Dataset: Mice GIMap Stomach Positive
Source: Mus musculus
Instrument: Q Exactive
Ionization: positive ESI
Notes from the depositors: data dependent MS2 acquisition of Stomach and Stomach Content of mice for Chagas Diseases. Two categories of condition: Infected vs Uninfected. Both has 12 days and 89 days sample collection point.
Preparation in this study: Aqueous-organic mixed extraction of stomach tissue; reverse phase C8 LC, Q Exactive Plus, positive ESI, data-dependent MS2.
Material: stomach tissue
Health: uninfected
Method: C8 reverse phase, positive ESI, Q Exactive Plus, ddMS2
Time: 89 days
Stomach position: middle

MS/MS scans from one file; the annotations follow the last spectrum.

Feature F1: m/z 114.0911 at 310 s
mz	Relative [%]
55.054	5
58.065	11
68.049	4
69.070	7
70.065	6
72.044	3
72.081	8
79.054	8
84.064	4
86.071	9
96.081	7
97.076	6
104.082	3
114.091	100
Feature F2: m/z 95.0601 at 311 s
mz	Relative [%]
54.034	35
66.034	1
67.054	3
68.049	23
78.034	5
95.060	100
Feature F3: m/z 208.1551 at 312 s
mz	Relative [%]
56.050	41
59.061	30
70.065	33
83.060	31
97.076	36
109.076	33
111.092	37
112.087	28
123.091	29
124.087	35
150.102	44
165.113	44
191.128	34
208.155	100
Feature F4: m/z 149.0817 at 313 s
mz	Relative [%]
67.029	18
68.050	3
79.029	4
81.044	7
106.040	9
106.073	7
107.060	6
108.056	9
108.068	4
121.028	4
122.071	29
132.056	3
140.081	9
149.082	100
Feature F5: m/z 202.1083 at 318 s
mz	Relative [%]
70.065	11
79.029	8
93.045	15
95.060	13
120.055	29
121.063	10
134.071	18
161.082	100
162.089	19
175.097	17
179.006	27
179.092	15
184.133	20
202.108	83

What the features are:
F1 (114.0911): Composition C6H12NO+; not identified further.
Peaks:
m/z 114.091 C6H12NO+ (precursor)
m/z 96.081 C6H10N+ (H2O lost)
m/z 79.054 C6H7+ (H2O + NH3 lost)
m/z 72.081 C4H10N+ (C2H2O lost)
m/z 72.044 C3H6NO+ (C3H6 lost)
m/z 70.065 C4H8N+ (C2H4O lost)
m/z 69.070 C5H9+ (CH3NO lost)
m/z 68.049 C4H6N+ (C2H6O lost)
m/z 58.065 C3H8N+ (C3H4O lost)
m/z 55.054 C4H7+ (C2H5NO lost)
Ranked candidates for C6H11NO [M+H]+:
Caprolactam, OC1=NCCCCC1: 0.31
3-iminohexan-2-one, CCCC(=N)C(C)=O: 0.08
2-hydroxyhexanenitrile, CCCCC(O)C#N: 0.04
something else: 0.57
F2 (95.0601): Composition C5H7N2+; not identified further. Class: Organonitrogen compounds. (p = 1.00).
Peaks:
m/z 95.060 C5H7N2+ (precursor)
m/z 78.034 C5H4N+ (NH3 lost)
m/z 68.049 C4H6N+ (HCN lost)
m/z 54.034 C3H4N+ (C2H3N lost)
F3 (208.1551): Composition C10H18N5+; not identified further.
Peaks:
m/z 208.155 C10H18N5+ (precursor)
m/z 191.128 C10H15N4+ (NH3 lost)
m/z 165.113 C8H13N4+ (C2H5N lost)
m/z 150.102 C8H12N3+ (C2H6N2 lost)
m/z 124.087 C6H10N3+ (C4H8N2 lost)
m/z 123.091 C7H11N2+ (C3H7N3 lost)
m/z 112.087 C5H10N3+ (C5H8N2 lost)
m/z 111.092 C6H11N2+ (C4H7N3 lost)
m/z 109.076 C6H9N2+ (C4H9N3 lost)
m/z 97.076 C5H9N2+
m/z 83.060 C4H7N2+
m/z 70.065 C4H8N+
m/z 59.061 C2H7N2+
m/z 56.050 C3H6N+
F4 (149.0817): Composition C7H9N4+; not identified further. (p = 1.00).
Peaks:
m/z 149.082 C7H9N4+ (precursor)
m/z 132.056 C7H6N3+ (NH3 lost)
m/z 122.071 C6H8N3+ (HCN lost)
m/z 108.068 C6H8N2+•
m/z 108.056 C5H6N3+ (C2H3N lost)
m/z 107.060 C6H7N2+ (CH2N2 lost)
m/z 106.040 C5H4N3+ (C2H5N lost)
m/z 81.044 C4H5N2+ (C3H4N2 lost)
m/z 79.029 C4H3N2+ (C3H6N2 lost)
m/z 68.050 C4H6N+ (C3H3N3 lost)
m/z 67.029 C3H3N2+ (C4H6N2 lost)
F5 (202.1083): Composition C10H12N5+; not identified further. (p = 0.99).
Peaks:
m/z 202.108 C10H12N5+ (precursor)
m/z 175.097 C9H11N4+ (HCN lost)
m/z 162.089 C8H10N4+•
m/z 161.082 C8H9N4+ (C2H3N lost)
m/z 134.071 C7H8N3+ (C3H4N2 lost)
m/z 120.055 C6H6N3+ (C4H6N2 lost)
m/z 95.060 C5H7N2+
m/z 93.045 C5H5N2+
m/z 79.029 C4H3N2+
m/z 70.065 C4H8N+
